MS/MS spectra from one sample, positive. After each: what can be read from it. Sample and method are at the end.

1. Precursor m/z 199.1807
55.0549 [31]
72.0449 [54] C3H6NO+
74.0971 [999] C4H12N+
83.0859 [58] C6H11+
100.0761 [258] C5H10NO+ (loss of C6H13N)
199.1805 [207] C11H23N2O+ precursor
Ion C11H23N2O+, likely [M+H]+ of C11H22N2O; structure open. Likely class: Organic carbonic acids and derivatives. Observed at 164 s.
Candidates for C11H22N2O [M+H]+, with the chance of each: 3-cyclohexyl-1,1-diethylurea, CCN(CC)C(=O)NC1CCCCC1: 0.20; something else: 0.80

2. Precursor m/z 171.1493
55.0549 [125] C4H7+
69.0704 [32]
71.0495 [49] C4H7O+
72.0450 [961] C3H6NO+ (loss of C6H13N)
83.0860 [268] C6H11+ (loss of C3H8N2O)
89.0714 [999] C3H9N2O+ (loss of C6H10)
148.9772 [49]
171.1492 [856] C9H19N2O+ precursor
Ion C9H19N2O+, likely [M+H]+ of C9H18N2O; structure open. Observed at 166 s.
Candidates for C9H18N2O [M+H]+, with the chance of each: 3-Cyclohexyl-1,1-dimethylurea, CN(C)C(=O)NC1CCCCC1: 0.24; something else: 0.76

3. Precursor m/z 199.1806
72.0450 [65] C3H6NO+
74.0970 [999] C4H12N+
83.0861 [72] C6H11+
93.0705 [32]
100.0761 [284] C5H10NO+ (loss of C6H13N)
194.9440 [30]
199.1807 [215] C11H23N2O+ precursor
Ion C11H23N2O+, likely [M+H]+ of C11H22N2O; structure open. Likely class: Organic carbonic acids and derivatives. Observed at 170 s.
Candidates for C11H22N2O [M+H]+, with the chance of each: 3-cyclohexyl-1,1-diethylurea, CCN(CC)C(=O)NC1CCCCC1: 0.20; something else: 0.80

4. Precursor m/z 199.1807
55.0549 [36]
72.0448 [80] C3H6NO+
74.0970 [999] C4H12N+
83.0858 [54] C6H11+
100.0761 [303] C5H10NO+ (loss of C6H13N)
194.9426 [58]
199.1810 [197] C11H23N2O+ precursor
Ion C11H23N2O+, likely [M+H]+ of C11H22N2O; structure open. Likely class: Organic carbonic acids and derivatives. Observed at 175 s.
Candidates for C11H22N2O [M+H]+, with the chance of each: 3-cyclohexyl-1,1-diethylurea, CCN(CC)C(=O)NC1CCCCC1: 0.20; something else: 0.80

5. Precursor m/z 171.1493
55.0551 [75] C4H7+
72.0450 [846] C3H6NO+ (loss of C6H13N)
83.0861 [241] C6H11+ (loss of C3H8N2O)
89.0714 [999] C3H9N2O+ (loss of C6H10)
148.9769 [52]
153.0698 [31]
171.1493 [714] C9H19N2O+ precursor
Ion C9H19N2O+, likely [M+H]+ of C9H18N2O; structure open. Observed at 177 s.
Candidates for C9H18N2O [M+H]+, with the chance of each: 3-Cyclohexyl-1,1-dimethylurea, CN(C)C(=O)NC1CCCCC1: 0.24; something else: 0.76

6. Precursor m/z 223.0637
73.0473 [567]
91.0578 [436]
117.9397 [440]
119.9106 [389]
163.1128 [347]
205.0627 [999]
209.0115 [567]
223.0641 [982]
Unknown. Observed at 179 s.

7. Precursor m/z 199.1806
72.0449 [61] C3H6NO+
74.0970 [999] C4H12N+
83.0860 [87] C6H11+
100.0762 [311] C5H10NO+ (loss of C6H13N)
171.0803 [62]
199.1804 [180] C11H23N2O+ precursor
Ion C11H23N2O+, likely [M+H]+ of C11H22N2O; structure open. Likely class: Organic carbonic acids and derivatives. Observed at 181 s.
Candidates for C11H22N2O [M+H]+, with the chance of each: 3-cyclohexyl-1,1-diethylurea, CCN(CC)C(=O)NC1CCCCC1: 0.20; something else: 0.80

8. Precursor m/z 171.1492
55.0550 [132] C4H7+
72.0450 [921] C3H6NO+ (loss of C6H13N)
83.0861 [274] C6H11+ (loss of C3H8N2O)
89.0715 [999] C3H9N2O+ (loss of C6H10)
148.9775 [45]
171.1493 [871] C9H19N2O+ precursor
Ion C9H19N2O+, likely [M+H]+ of C9H18N2O; structure open. Observed at 182 s.
Candidates for C9H18N2O [M+H]+, with the chance of each: 3-Cyclohexyl-1,1-dimethylurea, CN(C)C(=O)NC1CCCCC1: 0.24; something else: 0.76

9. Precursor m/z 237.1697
55.9350 [52]
57.0341 [31]
59.0498 [999] C3H7O+
103.0757 [219] C5H11O2+
183.9122 [47]
201.9219 [36]
213.9221 [81]
217.1969 [107]
Ion C11H25O5+, likely [M+H]+ of C11H24O5; structure open. Likely class: Organooxygen compounds. Observed at 186 s.

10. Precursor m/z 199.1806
55.0549 [32]
69.0706 [33]
72.0451 [86] C3H6NO+
74.0970 [999] C4H12N+
83.0860 [84] C6H11+
91.0549 [40]
100.0761 [304] C5H10NO+ (loss of C6H13N)
107.0494 [48] C7H7O+ (loss of C4H16N2)
199.1803 [222] C11H23N2O+ precursor
Ion C11H23N2O+, likely [M+H]+ of C11H22N2O; structure open. Likely class: Organic carbonic acids and derivatives. Observed at 187 s.
Candidates for C11H22N2O [M+H]+, with the chance of each: 3-cyclohexyl-1,1-diethylurea, CCN(CC)C(=O)NC1CCCCC1: 0.20; something else: 0.80

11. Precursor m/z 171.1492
55.0549 [99] C4H7+
72.0450 [874] C3H6NO+ (loss of C6H13N)
83.0861 [251] C6H11+ (loss of C3H8N2O)
89.0714 [999] C3H9N2O+ (loss of C6H10)
148.9765 [52]
171.1492 [877] C9H19N2O+ precursor
Ion C9H19N2O+, likely [M+H]+ of C9H18N2O; structure open. Observed at 188 s.
Candidates for C9H18N2O [M+H]+, with the chance of each: 3-Cyclohexyl-1,1-dimethylurea, CN(C)C(=O)NC1CCCCC1: 0.24; something else: 0.76

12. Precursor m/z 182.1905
55.0548 [72] C4H7+
67.0664 [18]
83.0861 [207] C6H11+ (loss of C6H13N)
100.1125 [234] C6H14N+ (loss of C6H10)
113.9640 [41]
116.9663 [114]
132.9577 [20]
136.0752 [25]
139.9821 [143]
156.9970 [21]
159.9698 [22]
164.1067 [23]
176.9801 [32]
182.1904 [999] C12H24N+ precursor
Ion formula C12H24N+; adduct and structure open. Likely class: Organonitrogen compounds. Observed at 190 s.

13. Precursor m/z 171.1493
55.0548 [99] C4H7+
72.0450 [874] C3H6NO+ (loss of C6H13N)
83.0861 [256] C6H11+ (loss of C3H8N2O)
89.0715 [999] C3H9N2O+ (loss of C6H10)
148.9772 [51]
171.1492 [839] C9H19N2O+ precursor
Ion C9H19N2O+, likely [M+H]+ of C9H18N2O; structure open. Observed at 193 s.
Candidates for C9H18N2O [M+H]+, with the chance of each: 3-Cyclohexyl-1,1-dimethylurea, CN(C)C(=O)NC1CCCCC1: 0.24; something else: 0.76

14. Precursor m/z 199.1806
72.0449 [55] C3H6NO+
74.0971 [999] C4H12N+
83.0859 [82] C6H11+
91.0547 [103] C7H7+
92.0580 [100]
100.0762 [295] C5H10NO+ (loss of C6H13N)
139.0752 [70]
146.9614 [33]
167.0700 [96]
199.1804 [221] C11H23N2O+ precursor
Ion C11H23N2O+, likely [M+H]+ of C11H22N2O; structure open. Likely class: Organic carbonic acids and derivatives. Observed at 193 s.
Candidates for C11H22N2O [M+H]+, with the chance of each: 3-cyclohexyl-1,1-diethylurea, CCN(CC)C(=O)NC1CCCCC1: 0.20; something else: 0.80

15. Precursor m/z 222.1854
69.0585 [20]
73.0475 [23]
91.0579 [27]
100.9867 [22]
107.0495 [559] C7H7O+
121.0650 [414] C8H9O+
135.0806 [163] C9H11O+ (loss of C5H13N)
222.1853 [999] C14H24NO+ precursor
Ion formula C14H24NO+; adduct and structure open. Likely class: Benzene and substituted derivatives. Observed at 197 s.

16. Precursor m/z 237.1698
55.9349 [86]
59.0499 [999] C3H7O+
70.0656 [39]
101.0591 [31]
103.0757 [334] C5H11O2+
183.9117 [105]
195.1484 [106]
201.9225 [74]
203.9379 [54]
213.9222 [176]
219.1019 [36]
Ion C11H25O5+, likely [M+H]+ of C11H24O5; structure open. Observed at 199 s.
Candidates for C11H24O5 [M+H]+, with the chance of each: 1-[1-[2-(2-methoxyethoxy)ethoxy]propan-2-yloxy]propan-2-ol, COCCOCCOCC(C)OCC(C)O: 0.11; COCCOCCOCC(C)OCCOC (in silico): 0.06; COCCOCCCOCCOCCOC (in silico): 0.04; 2-[2-[2-(2-methoxyethoxy)ethoxy]propoxy]propan-1-ol, COCCOCCOC(C)COC(C)CO: 0.04; something else: 0.75

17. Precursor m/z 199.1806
72.0449 [69] C3H6NO+
74.0970 [999] C4H12N+
83.0862 [65] C6H11+
100.0760 [270] C5H10NO+ (loss of C6H13N)
168.0688 [48]
199.1807 [236] C11H23N2O+ precursor
Ion C11H23N2O+, likely [M+H]+ of C11H22N2O; structure open. Likely class: Organic carbonic acids and derivatives. Observed at 199 s.
Candidates for C11H22N2O [M+H]+, with the chance of each: 3-cyclohexyl-1,1-diethylurea, CCN(CC)C(=O)NC1CCCCC1: 0.20; something else: 0.80

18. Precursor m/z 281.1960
58.0657 [46]
59.0498 [656] C3H7O+
61.9606 [43]
73.0472 [172]
87.0442 [71] C4H7O2+
89.0602 [999] C4H9O2+
91.0576 [144]
103.0752 [73] C5H11O2+
266.9999 [357]
Ion C13H29O6+, likely [M+H]+ of C13H28O6; structure open. Likely class: Organooxygen compounds. Observed at 203 s.
Candidates for C13H28O6 [M+H]+, with the chance of each: CC(O)COC(C)COC(C)COCCOCCO (in silico): 0.06; CC(CO)OCC(C)OCC(C)OCCOCCO (in silico): 0.06; OCCCOCCCOCCCOCCOCCO (in silico): 0.03; something else: 0.85

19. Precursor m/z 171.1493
55.0549 [122] C4H7+
72.0450 [872] C3H6NO+ (loss of C6H13N)
83.0861 [265] C6H11+ (loss of C3H8N2O)
89.0714 [999] C3H9N2O+ (loss of C6H10)
148.9770 [47]
171.1493 [758] C9H19N2O+ precursor
Ion C9H19N2O+, likely [M+H]+ of C9H18N2O; structure open. Observed at 203 s.
Candidates for C9H18N2O [M+H]+, with the chance of each: 3-Cyclohexyl-1,1-dimethylurea, CN(C)C(=O)NC1CCCCC1: 0.24; something else: 0.76

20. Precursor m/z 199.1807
72.0449 [68] C3H6NO+
74.0970 [999] C4H12N+
83.0861 [75] C6H11+
100.0761 [283] C5H10NO+ (loss of C6H13N)
199.1806 [267] C11H23N2O+ precursor
Ion C11H23N2O+, likely [M+H]+ of C11H22N2O; structure open. Likely class: Organic carbonic acids and derivatives. Observed at 204 s.
Candidates for C11H22N2O [M+H]+, with the chance of each: 3-cyclohexyl-1,1-diethylurea, CCN(CC)C(=O)NC1CCCCC1: 0.20; something else: 0.80

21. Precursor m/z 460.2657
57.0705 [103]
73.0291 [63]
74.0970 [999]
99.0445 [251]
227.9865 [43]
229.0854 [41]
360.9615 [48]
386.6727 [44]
No annotation. Observed at 207 s.

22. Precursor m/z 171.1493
55.0550 [138] C4H7+
72.0450 [997] C3H6NO+ (loss of C6H13N)
83.0861 [257] C6H11+ (loss of C3H8N2O)
89.0715 [999] C3H9N2O+ (loss of C6H10)
148.9772 [54]
156.0943 [30]
171.1493 [895] C9H19N2O+ precursor
Ion C9H19N2O+, likely [M+H]+ of C9H18N2O; structure open. Observed at 209 s.
Candidates for C9H18N2O [M+H]+, with the chance of each: 3-Cyclohexyl-1,1-dimethylurea, CN(C)C(=O)NC1CCCCC1: 0.24; something else: 0.76

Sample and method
Source given for the study: environmental samples
Acquired on: Q Exactive HF
Preparation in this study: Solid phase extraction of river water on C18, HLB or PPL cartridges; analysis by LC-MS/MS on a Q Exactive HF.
Material: river water dissolved organic matter
Extract: C18 solid phase extraction
Dataset: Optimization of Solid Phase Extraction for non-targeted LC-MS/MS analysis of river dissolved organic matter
